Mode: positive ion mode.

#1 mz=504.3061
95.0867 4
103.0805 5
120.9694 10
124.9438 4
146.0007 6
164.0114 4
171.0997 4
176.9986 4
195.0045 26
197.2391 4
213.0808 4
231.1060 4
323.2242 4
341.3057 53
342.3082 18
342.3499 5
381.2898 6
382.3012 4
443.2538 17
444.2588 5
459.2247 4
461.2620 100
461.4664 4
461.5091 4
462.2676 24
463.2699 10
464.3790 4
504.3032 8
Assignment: Tentative: LPE 18:0 (C23H48NO7P, [M+Na]+). Compound class: lysophosphatidylethanolamine. Retention 7.4 min.
Peak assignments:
- 120.9694 = C2H2O4P+
- 146.0007 = C4H5NO3P+
- 341.3057 = C21H41O3+ (loss of C2H7NNaO4P)
- 443.2538 = C21H41NaO6P+ (loss of C2H7NO)
- 461.2620 = C21H43NaO7P+ (loss of C2H5N)
- 504.3032 = C23H48NNaO7P+ (precursor)

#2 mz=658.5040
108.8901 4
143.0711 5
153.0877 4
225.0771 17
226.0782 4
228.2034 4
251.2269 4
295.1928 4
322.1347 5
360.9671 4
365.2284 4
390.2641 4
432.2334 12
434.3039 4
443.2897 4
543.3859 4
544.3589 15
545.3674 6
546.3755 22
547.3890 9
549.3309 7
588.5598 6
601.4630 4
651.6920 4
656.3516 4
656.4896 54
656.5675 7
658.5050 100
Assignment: No confident match or formula. Retention 11.7 min.

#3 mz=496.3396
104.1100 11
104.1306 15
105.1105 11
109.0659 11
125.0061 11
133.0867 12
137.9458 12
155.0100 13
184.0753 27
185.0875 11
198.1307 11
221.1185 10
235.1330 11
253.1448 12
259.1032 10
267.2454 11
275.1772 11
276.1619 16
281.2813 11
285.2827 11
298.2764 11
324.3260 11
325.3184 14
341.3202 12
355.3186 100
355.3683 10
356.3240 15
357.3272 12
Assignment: Best ion formula, uncertain: C24H51NO7P+. Class: Glycerophospholipids. Confidence 0.83. Retention 7.8 min.
Peak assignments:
- 155.0100 = C3H8O5P+
- 184.0753 = C12H10NO+
- 221.1185 = C13H17O3+
- 235.1330 = C14H19O3+
- 253.1448 = C14H21O4+
- 275.1772 = C14H28O3P+
- 324.3260 = C21H42NO+ (loss of C3H9O6P)
- 355.3186 = C22H43O3+ (loss of C2H8NO4P)

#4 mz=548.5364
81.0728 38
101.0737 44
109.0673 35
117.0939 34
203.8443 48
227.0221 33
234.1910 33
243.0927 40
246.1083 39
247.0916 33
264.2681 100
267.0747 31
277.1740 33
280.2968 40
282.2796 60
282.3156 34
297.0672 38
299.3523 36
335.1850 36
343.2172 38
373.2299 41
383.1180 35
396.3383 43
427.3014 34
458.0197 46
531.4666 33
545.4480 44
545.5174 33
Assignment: Level 3: Cer 18:1;O2/18:0 | C36H71NO3 | [M+H-H2O]+. Retention 11.8 min.
Peak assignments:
- 264.2681 = C18H34N+
- 282.2796 = C18H36NO+
- 282.3156 = C19H40N+

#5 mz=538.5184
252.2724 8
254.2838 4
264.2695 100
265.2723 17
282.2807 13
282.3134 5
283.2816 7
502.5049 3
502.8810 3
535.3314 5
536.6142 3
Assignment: Lipid: Cer 18:1;O2/16:0 (C34H67NO3, [M+H]+). Retention 12.9 min.
Peak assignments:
- 254.2838 = C17H36N+
- 264.2695 = C18H34N+
- 282.2807 = C18H36NO+

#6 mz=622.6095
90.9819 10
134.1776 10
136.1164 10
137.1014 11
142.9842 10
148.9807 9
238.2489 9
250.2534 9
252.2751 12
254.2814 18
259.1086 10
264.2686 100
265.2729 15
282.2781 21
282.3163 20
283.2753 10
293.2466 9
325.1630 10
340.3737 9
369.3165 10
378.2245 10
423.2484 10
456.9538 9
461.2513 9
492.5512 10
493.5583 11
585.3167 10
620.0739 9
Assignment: Level 3: Cer 18:1;O2/22:0 | C40H79NO3 | [M+H]+. Double-bond positions are not determined. Retention 12.2 min.
Peak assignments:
- 250.2534 = C17H32N+
- 264.2686 = C18H34N+
- 282.2781 = C18H36NO+
- 282.3163 = C19H40N+
- 293.2466 = C19H33O2+
- 492.5512 = C34H70N+ (loss of C6H10O3)

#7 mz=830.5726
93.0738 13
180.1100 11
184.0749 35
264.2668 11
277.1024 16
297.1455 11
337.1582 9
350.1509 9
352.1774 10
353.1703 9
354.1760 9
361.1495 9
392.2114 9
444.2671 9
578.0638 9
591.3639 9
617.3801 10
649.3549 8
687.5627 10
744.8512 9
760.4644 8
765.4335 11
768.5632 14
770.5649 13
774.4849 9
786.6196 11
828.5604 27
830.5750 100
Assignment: Lipid: PC 40:8 (C48H80NO8P, [M+H]+). Only the total of carbons and double bonds is known. Retention 11.3 min.
Peak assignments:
- 184.0749 = C12H10NO+
- 277.1024 = C22H13+
- 297.1455 = C12H26O6P+
- 350.1509 = C18H25NO4P+
- 353.1703 = C15H30O7P+
- 617.3801 = C35H56NO6P+•
- 830.5750 = C48H81NO8P+ (precursor)

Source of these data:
Organism or sample type: Mus musculus
Acquired on: maXis
This injection: method: extraction ethanol-water (9:1); C18 positive ESI; extract: ethanol-water (9:1); health: healthy; genotype: germ free; sex: female
Data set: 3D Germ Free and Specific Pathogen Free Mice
